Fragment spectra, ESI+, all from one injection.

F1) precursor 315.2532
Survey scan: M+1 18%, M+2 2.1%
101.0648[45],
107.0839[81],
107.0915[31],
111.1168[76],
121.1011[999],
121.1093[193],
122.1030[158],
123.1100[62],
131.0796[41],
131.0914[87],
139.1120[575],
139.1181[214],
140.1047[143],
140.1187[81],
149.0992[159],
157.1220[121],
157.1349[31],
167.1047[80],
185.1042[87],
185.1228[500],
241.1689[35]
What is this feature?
Ion C18H35O4+, likely [M+H]+ of C18H34O4; structure open. RT = 2.3 min Collision energy 20.
Candidates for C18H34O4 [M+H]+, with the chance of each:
- Dibutyl sebacate, CCCCOC(=O)CCCCCCCCC(=O)OCCCC, p=0.26
- bis(2-methylpropyl) decanedioate, CC(C)COC(=O)CCCCCCCCC(=O)OCC(C)C, p=0.05
- 10-octoxy-10-oxodecanoic acid, CCCCCCCCOC(=O)CCCCCCCCC(=O)O, p=0.05
- not listed, p=0.64
Peaks:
- 157.1220 C9H17O2+
- 139.1120 C9H15O+
- 121.1011 C9H13+
- 111.1168 C8H15+
- 107.0839 C8H11+

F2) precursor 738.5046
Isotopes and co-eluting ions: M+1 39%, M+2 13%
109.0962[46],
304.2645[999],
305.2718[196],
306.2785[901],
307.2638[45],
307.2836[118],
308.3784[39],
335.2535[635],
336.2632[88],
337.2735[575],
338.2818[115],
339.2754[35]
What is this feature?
Ion C41H73NO8P+, likely [M+H]+ of C41H72NO8P; structure open. Likely class: Glycerophospholipids. RT = 3.3 min Collision energy 20.
Candidates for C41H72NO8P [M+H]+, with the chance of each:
- CCC=CCC=CCC=CCCCCCCCC(=O)OCC(O)COP(=O)(O)OCCNC(=O)CCCCCCCC=CCC=CCCCCC, p=0.30
- not listed, p=0.70
Peaks:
- 337.2735 C21H37O3+
- 336.2632 C17H39NO3P+
- 307.2638 C20H35O2+
- 306.2785 C20H36NO+
- 304.2645 C20H34NO+

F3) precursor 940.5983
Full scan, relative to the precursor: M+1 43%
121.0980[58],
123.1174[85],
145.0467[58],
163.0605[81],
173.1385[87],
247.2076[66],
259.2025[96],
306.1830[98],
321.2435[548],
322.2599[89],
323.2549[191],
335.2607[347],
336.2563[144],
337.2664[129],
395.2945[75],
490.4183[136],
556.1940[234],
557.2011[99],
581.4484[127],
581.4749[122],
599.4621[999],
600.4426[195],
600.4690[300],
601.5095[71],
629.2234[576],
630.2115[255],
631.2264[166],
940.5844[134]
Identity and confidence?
The ion is best explained as C50H86NO15+. RT = 3.4 min Collision energy 20.
Peaks:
- 601.5095 C35H69O7+
- 600.4690 C37H62NO5+
- 600.4426 C33H62NO8+
- 599.4621 C38H63O5+
- 581.4749 C35H65O6+
- 395.2945 C27H39O2+
- 336.2563 C20H34NO3+
- 323.2549 C20H35O3+
- 322.2599 C16H36NO5+
- 321.2435 C20H33O3+
- 247.2076 C17H27O+
- 163.0605 C6H11O5+
- 123.1174 C9H15+

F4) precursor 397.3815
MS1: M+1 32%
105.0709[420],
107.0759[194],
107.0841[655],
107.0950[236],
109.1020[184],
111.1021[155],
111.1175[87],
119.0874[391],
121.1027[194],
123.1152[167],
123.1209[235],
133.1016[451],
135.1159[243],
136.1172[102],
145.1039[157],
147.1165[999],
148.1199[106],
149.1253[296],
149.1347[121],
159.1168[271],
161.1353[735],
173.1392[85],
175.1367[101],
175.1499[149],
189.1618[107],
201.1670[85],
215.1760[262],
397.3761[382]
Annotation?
Composition C29H49+; not identified further. Possibly formed in the source. RT = 3.4 min Collision energy 20.
Peaks:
- 189.1618 C14H21+
- 175.1499 C13H19+
- 159.1168 C12H15+
- 147.1165 C11H15+
- 135.1159 C10H15+
- 133.1016 C10H13+
- 123.1152 C9H15+
- 121.1027 C9H13+
- 111.1175 C8H15+
- 109.1020 C8H13+
- 107.0841 C8H11+
- 105.0709 C8H9+

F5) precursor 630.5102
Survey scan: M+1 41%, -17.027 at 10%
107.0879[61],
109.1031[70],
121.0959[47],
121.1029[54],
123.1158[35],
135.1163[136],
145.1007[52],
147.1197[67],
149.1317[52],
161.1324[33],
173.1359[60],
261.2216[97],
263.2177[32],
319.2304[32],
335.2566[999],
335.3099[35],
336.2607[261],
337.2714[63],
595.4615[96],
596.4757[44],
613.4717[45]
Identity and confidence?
Ion C39H68NO5+, likely [M+NH4]+ of C39H64O5; structure open. Likely class: Glycerolipids. RT = 4.3 min Collision energy 20.
Peaks:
- 337.2714 C21H37O3+
- 335.2566 C21H35O3+
- 261.2216 C18H29O+
- 149.1317 C11H17+
- 145.1007 C11H13+
- 135.1163 C10H15+
- 121.1029 C9H13+

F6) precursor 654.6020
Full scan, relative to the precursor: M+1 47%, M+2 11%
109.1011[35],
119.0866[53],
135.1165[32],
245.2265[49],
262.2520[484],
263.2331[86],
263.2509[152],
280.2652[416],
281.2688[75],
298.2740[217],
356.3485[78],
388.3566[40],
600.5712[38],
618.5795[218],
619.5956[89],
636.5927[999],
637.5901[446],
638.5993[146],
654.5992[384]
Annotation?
Ion C40H80NO5+, likely [M+H]+ of C40H79NO5; structure open. Likely class: Sphingolipids. RT = 5.2 min Collision energy 20.
Peaks:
- 654.5992 C40H80NO5+ precursor
- 636.5927 C40H78NO4+ (loss of H2O)
- 618.5795 C40H76NO3+ (loss of 2 H2O)
- 356.3485 C22H46NO2+
- 298.2740 C18H36NO2+
- 280.2652 C18H34NO+
- 262.2520 C18H32N+
- 245.2265 C18H29+
- 119.0866 C9H11+

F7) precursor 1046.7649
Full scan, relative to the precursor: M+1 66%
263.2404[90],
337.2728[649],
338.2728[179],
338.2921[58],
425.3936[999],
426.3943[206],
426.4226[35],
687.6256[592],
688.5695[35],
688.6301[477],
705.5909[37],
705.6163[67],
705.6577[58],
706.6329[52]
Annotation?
The ion is best explained as C57H108NO15+. RT = 5.8 min Collision energy 20.
Peaks:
- 706.6329 C44H84NO5+
- 705.6163 C41H85O8+
- 688.6301 C44H82NO4+
- 687.6256 C45H83O4+
- 338.2728 C20H36NO3+
- 337.2728 C21H37O3+

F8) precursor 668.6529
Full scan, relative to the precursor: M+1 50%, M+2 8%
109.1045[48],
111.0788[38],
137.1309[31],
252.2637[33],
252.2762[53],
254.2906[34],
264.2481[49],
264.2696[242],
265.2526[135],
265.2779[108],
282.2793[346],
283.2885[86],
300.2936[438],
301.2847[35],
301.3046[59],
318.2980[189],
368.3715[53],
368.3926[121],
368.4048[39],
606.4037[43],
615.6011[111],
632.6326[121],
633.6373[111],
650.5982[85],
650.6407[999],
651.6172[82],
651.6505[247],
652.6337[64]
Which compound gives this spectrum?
Ion C42H86NO4+, likely [M+H]+ of C42H85NO4; structure open. Likely class: Sphingolipids. RT = 6.1 min Collision energy 20.
Peaks:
- 650.6407 C42H84NO3+ (loss of H2O)
- 632.6326 C42H82NO2+ (loss of 2 H2O)
- 615.6011 C42H79O2+ (loss of 2 H2O + NH3)
- 368.3926 C24H50NO+
- 318.2980 C18H40NO3+
- 282.2793 C18H36NO+
- 265.2526 C18H33O+
- 264.2696 C18H34N+

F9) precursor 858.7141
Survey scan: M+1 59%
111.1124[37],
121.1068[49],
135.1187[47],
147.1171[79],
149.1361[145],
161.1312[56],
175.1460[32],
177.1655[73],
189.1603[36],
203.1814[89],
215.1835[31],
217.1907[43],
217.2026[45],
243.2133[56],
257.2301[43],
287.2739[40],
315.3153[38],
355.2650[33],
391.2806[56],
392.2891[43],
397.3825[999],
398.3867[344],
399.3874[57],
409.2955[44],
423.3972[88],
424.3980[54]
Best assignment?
Ion C53H96NO7+, likely [M+NH4]+ of C53H92O7; structure open. RT = 6.3 min Collision energy 20.
Candidates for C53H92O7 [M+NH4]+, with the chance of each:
- Sitoindoside II, CCCCCCCCC=CCCCCCCCC(=O)OCC1OC(OC2CCC3(C)C(=CCC4C3CCC3(C)C(C(C)CCC(CC)C(C)C)CCC43)C2)C(O)C(O)C1O, p=0.22
- C=C(C)C(CC)CCC(C)C1CCC2C3CC=C4CC(OC5OC(COC(=O)CCCCCCCCCCCCCCCCC)C(O)C(O)C5O)CCC4(C)C3CCC12C, p=0.04
- CCCCCCCCCC=CCCCCCCCC(=O)OCC1OC(OC2CCC3(C)C(=CCC4C3CCC3(C)C(C(C)CCC(C)C(C)C)CCC43)C2)C(O)C(O)C1O, p=0.04
- not listed, p=0.70
Peaks:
- 424.3980 C30H50N+
- 423.3972 C31H51+
- 409.2955 C24H41O5+
- 397.3825 C29H49+
- 391.2806 C24H39O4+
- 287.2739 C21H35+
- 243.2133 C18H27+
- 203.1814 C15H23+
- 177.1655 C13H21+
- 161.1312 C12H17+
- 147.1171 C11H15+

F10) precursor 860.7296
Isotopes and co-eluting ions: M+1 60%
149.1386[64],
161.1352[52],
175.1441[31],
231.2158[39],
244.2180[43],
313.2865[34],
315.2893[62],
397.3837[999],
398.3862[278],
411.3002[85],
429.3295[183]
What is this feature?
C53H94O7, [M+NH4]+: CCCCCCCCCCCCCCCCCC(=O)OCC1OC(OC2CCC3(C)C(=CCC4C3CCC3(C)C(C(C)CCC(CC)C(C)C)CCC43)C2)C(O)C(O)C1O or an isomer (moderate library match). Branching and double-bond position are not determined by this spectrum. RT = 6.6 min Collision energy 20.
Peaks:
- 411.3002 C31H39+
- 397.3837 C29H49+

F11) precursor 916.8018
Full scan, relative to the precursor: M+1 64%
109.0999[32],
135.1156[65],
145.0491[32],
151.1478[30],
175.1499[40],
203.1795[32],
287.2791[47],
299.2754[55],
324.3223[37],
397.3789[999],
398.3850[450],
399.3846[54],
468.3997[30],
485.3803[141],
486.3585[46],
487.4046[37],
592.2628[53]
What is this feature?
[M+NH4]+ of C57H102O7; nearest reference CCCCCCCCCCCCCCCCCCCCCC(=O)OCC1OC(OC2CCC3(C)C(=CCC4C3CCC3(C)C(C(C)CCC(CC)C(C)C)CCC43)C2)C(O)C(O)C1O, or a close isomer. Branching and double-bond position are not determined by this spectrum. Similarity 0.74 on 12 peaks. RT = 7.5 min Collision energy 20.
Peaks:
- 397.3789 C29H49+
- 299.2754 C22H35+
- 175.1499 C13H19+
- 135.1156 C10H15+

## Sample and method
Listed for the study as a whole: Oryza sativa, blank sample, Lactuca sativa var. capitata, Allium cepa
Mass spectrometer: Waters Xevo G2 Q-Tof
Sample metadata: cultivar: Summer ruge; tissue: leaf, stem; organism: Lactuca sativa var. crispa; growth med: soil (promix and vermiculite)
Data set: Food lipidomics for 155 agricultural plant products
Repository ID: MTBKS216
